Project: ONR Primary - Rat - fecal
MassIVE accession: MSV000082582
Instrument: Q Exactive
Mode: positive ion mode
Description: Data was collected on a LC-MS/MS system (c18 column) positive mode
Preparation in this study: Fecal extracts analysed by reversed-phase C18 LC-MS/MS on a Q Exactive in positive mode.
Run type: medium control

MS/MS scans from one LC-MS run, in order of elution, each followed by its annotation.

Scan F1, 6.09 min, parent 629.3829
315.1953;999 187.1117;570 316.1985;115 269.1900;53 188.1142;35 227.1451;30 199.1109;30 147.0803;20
The ion is C40H53O6+. Class: Prenol lipids. Estimated probability 0.96.
Peak assignments: 187.1117 C13H15O+; 269.1900 C19H25O+; 315.1953 C20H27O3+

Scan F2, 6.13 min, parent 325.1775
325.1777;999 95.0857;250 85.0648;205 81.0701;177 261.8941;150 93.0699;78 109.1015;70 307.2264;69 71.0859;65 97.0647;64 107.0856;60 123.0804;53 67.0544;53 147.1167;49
The ion is C19H26NaO3+. Another ion of the same compound would help confirm this. Estimated probability 0.93.
Peak assignments: 67.0544 C5H7+; 71.0859 C5H11+; 81.0701 C6H9+; 85.0648 C5H9O+; 93.0699 C7H9+; 95.0857 C7H11+; 97.0647 C6H9O+; 107.0856 C8H11+; 109.1015 C8H13+; 123.0804 C8H11O+; 147.1167 C11H15+; 325.1777 precursor

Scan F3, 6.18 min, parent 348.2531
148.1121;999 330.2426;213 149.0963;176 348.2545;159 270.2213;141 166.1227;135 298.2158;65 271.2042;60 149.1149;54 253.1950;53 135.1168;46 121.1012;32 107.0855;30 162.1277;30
The ion is C21H34NO3+. Estimated probability 1.00.
Peak assignments: 135.1168 C10H15+; 148.1121 C10H14N+; 149.0963 C10H13O+; 166.1227 C10H16NO+; 253.1950 C19H25+ loss of C2H9NO3; 270.2213 C19H28N+ loss of C2H6O3; 298.2158 C20H28NO+ loss of CH6O2; 330.2426 C21H32NO2+ loss of H2O; 348.2545 precursor

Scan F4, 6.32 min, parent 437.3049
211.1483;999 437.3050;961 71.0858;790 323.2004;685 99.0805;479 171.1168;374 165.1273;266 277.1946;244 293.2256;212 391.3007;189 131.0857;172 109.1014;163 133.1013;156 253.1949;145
Tentative composition C29H41O3+. Estimated probability 0.74.
Peak assignments: 71.0858 C5H11+; 99.0805 C6H11O+; 109.1014 C8H13+; 131.0857 C10H11+; 133.1013 C10H13+; 165.1273 C11H17O+; 171.1168 C13H15+; 211.1483 C16H19+; 253.1949 C19H25+; 277.1946 C21H25+; 293.2256 C22H29+; 323.2004 C22H27O2+; 391.3007 C28H39O+ loss of CH2O2; 437.3050 precursor

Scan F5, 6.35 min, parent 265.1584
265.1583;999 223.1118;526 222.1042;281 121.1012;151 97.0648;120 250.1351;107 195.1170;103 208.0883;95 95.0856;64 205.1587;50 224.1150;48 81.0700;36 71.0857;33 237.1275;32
The ion is C19H21O+. Estimated probability 1.00.
Peak assignments: 71.0857 C5H11+; 81.0700 C6H9+; 95.0856 C7H11+; 97.0648 C6H9O+; 121.1012 C9H13+; 195.1170 C15H15+ loss of C4H6O; 208.0883 C15H12O+•; 222.1042 C16H14O+•; 223.1118 C16H15O+ loss of C3H6; 237.1275 C17H17O+ loss of C2H4; 250.1351 C18H18O+•; 265.1583 precursor

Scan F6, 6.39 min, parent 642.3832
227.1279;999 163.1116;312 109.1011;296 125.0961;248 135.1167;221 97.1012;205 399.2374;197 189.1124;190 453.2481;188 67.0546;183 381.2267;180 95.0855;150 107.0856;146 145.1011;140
Likely formula C33H52O11 ([M+NH4]+, ion C33H56NO11+). Estimated probability 0.97.
Peak assignments: 67.0546 C5H7+; 95.0855 C7H11+; 97.1012 C7H13+; 107.0856 C8H11+; 109.1011 C8H13+; 125.0961 C8H13O+; 135.1167 C10H15+; 145.1011 C11H13+; 163.1116 C11H15O+; 189.1124 C9H17O4+; 227.1279 C12H19O4+; 381.2267 C21H33O6+; 399.2374 C21H35O7+; 453.2481 C24H37O8+

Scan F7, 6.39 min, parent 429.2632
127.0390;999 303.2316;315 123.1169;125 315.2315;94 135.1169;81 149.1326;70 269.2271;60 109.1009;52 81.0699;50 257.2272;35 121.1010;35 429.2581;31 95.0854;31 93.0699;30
Tentative composition C26H37O5+. Estimated probability 0.58.
Peak assignments: 81.0699 C6H9+; 109.1009 C8H13+; 123.1169 C9H15+; 127.0390 C6H7O3+; 135.1169 C10H15+; 149.1326 C11H17+; 269.2271 C20H29+; 303.2316 C20H31O2+; 315.2315 C21H31O2+

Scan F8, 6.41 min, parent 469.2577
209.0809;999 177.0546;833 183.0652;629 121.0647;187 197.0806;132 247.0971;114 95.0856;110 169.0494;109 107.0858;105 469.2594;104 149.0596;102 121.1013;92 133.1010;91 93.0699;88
The ion is C28H37O6+. Estimated probability 0.92.
Peak assignments: 93.0699 C7H9+; 95.0856 C7H11+; 107.0858 C8H11+; 121.0647 C8H9O+; 121.1013 C9H13+; 133.1010 C10H13+; 149.0596 C9H9O2+; 169.0494 C8H9O4+; 177.0546 C10H9O3+; 183.0652 C9H11O4+; 197.0806 C10H13O4+; 209.0809 C11H13O4+; 247.0971 C14H15O4+; 469.2594 precursor
